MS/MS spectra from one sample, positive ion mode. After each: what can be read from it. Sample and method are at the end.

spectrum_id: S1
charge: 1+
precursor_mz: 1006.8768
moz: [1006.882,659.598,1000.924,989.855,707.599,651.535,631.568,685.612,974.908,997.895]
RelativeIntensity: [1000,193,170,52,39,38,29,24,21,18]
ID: Level 3: TG 62:7 | C65H112O6 | [M+NH4]+. Sum composition; the individual chains are not resolved. Retention time: 657 s.
Assigned peaks: 631.568: C41H75O4+; 651.535: C43H71O4+; 659.598: C43H79O4+; 685.612: C45H81O4+; 707.599: C47H79O4+; 989.855: C65H113O6+ (loss of NH3); 1006.882: precursor

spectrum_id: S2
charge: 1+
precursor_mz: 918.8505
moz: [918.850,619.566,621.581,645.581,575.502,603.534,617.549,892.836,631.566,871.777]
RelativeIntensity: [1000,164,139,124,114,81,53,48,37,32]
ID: The ion is C58H112NO6+. Class: Glycerolipids. (p = 0.99). Retention time: 662 s.
Assigned peaks: 575.502: C37H67O4+; 603.534: C39H71O4+; 617.549: C40H73O4+; 619.566: C40H75O4+; 621.581: C40H77O4+; 631.566: C41H75O4+; 645.581: C42H77O4+; 892.836: C56H110NO6+ (loss of C2H2); 918.850: precursor

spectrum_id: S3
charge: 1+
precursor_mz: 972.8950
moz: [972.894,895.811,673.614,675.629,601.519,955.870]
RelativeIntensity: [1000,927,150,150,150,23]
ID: Likely formula C62H114O6 ([M+NH4]+, ion C62H118NO6+). Class: Glycerolipids. (p = 0.98). Retention time: 680 s.
Assigned peaks: 601.519: C39H69O4+; 673.614: C44H81O4+; 675.629: C44H83O4+; 895.811: C59H107O5+ (loss of C3H11NO); 972.894: precursor

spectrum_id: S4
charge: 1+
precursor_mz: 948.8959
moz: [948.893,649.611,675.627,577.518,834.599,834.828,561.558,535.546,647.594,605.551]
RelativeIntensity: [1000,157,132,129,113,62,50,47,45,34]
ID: The ion is C60H118NO6+. Class: Glycerolipids. (p = 0.98). Retention time: 690 s.
Assigned peaks: 535.546: C36H71O2+; 561.558: C38H73O2+; 577.518: C37H69O4+; 605.551: C39H73O4+; 647.594: C42H79O4+; 649.611: C42H81O4+; 675.627: C44H83O4+; 834.828: C54H108NO4+; 948.893: precursor

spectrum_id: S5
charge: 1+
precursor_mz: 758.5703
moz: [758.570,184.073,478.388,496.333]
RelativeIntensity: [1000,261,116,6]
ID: Likely formula C42H80NO8P ([M+H]+, ion C42H81NO8P+). Class: Glycerophospholipids. (p = 0.92). Retention time: 711 s.
Assigned peaks: 184.073: C5H15NO4P+; 478.388: C29H52NO4+; 758.570: precursor

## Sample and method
Source: Mus musculus
Preparation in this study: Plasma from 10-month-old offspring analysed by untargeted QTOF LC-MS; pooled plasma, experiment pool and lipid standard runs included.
This injection: time: 10 months; treatment: maternal Western diet plus BPA; material: plasma
Title: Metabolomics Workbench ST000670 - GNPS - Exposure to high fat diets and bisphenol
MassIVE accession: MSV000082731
